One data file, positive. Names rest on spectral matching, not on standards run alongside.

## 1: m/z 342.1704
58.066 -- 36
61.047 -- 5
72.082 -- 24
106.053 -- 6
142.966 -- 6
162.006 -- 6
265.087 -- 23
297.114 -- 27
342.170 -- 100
Ion formula C20H24NO4+; adduct and structure open. Estimated probability 1.00. Eluted at 144 s.
Assigned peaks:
  58.066 C3H8N+
  72.082 C4H10N+
  265.087 C17H13O3+ (C3H11NO lost)
  297.114 C18H17O4+ (C2H7N lost)
  342.170 C20H24NO4+ precursor

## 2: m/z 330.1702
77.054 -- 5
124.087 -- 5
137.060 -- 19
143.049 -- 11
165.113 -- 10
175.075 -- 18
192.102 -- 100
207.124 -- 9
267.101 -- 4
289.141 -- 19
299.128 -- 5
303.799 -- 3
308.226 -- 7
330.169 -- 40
C19H23NO4, [M+H]+: Reticuline or an isomer (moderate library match). c12cc(O)c(OC)cc1CCN(C)C2Cc1ccc(OC)c(O)c1. Belongs to Isoquinolines and derivatives. Eluted at 147 s.
Assigned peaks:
  137.060 C8H9O2+
  143.049 C10H7O+
  175.075 C11H11O2+
  192.102 C11H14NO2+
  267.101 C17H15O3+ (C2H9NO lost)
  299.128 C18H19O4+ (CH5N lost)
  330.169 C19H24NO4+ precursor

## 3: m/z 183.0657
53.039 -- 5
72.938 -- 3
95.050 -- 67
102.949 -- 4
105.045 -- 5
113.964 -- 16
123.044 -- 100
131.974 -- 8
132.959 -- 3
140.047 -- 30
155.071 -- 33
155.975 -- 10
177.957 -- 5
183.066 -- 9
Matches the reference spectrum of Syringaldehyde. Formula C9H10O4, ion [M+H]+, structure COc1cc(C=O)cc(OC)c1O. A positional isomer or stereoisomer could give the same spectrum. (Phenols). Eluted at 150 s.
Assigned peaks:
  53.039 C4H5+
  95.050 C6H7O+ (C3H4O3 lost)
  123.044 C7H7O2+ (C2H4O2 lost)
  140.047 C7H8O3+•
  155.071 C8H11O3+ (CO lost)
  183.066 C9H11O4+ precursor

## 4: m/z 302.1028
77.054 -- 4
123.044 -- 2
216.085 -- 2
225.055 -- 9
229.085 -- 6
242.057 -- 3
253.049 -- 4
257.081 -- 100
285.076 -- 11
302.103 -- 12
Tentative composition C16H16NO5+. Estimated probability 0.69. Eluted at 152 s.
Assigned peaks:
  225.055 C14H9O3+ (C2H7NO2 lost)
  253.049 C15H9O4+ (CH7NO lost)
  257.081 C15H13O4+ (CH3NO lost)
  285.076 C16H13O5+ (NH3 lost)
  302.103 C16H16NO5+ precursor

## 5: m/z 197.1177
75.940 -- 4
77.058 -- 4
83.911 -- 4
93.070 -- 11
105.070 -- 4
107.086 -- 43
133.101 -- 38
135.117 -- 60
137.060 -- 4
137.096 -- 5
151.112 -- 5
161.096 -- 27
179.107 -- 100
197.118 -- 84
Level 2: Loliolide | C11H16O3 | [M+H]+ | CC1(C)CC(O)CC2(C)OC(=O)C=C12. Belongs to Organoheterocyclic compounds / Benzofurans. Eluted at 154 s.
Assigned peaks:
  93.070 C7H9+
  105.070 C8H9+ (C3H8O3 lost)
  107.086 C8H11+ (C3H6O3 lost)
  133.101 C10H13+ (CH2O2 + H2O lost)
  135.117 C10H15+ (CH2O3 lost)
  137.060 C8H9O2+ (C3H8O lost)
  137.096 C9H13O+ (C2H4O2 lost)
  151.112 C10H15O+ (CH2O2 lost)
  161.096 C11H13O+ (2 H2O lost)
  179.107 C11H15O2+ (H2O lost)
  197.118 C11H17O3+ precursor

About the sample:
Organism listed for the study: Homo sapiens
Mass spectrometer: Q Exactive
Method: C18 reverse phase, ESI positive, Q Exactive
Extract: methanol-water (1:1)
Project: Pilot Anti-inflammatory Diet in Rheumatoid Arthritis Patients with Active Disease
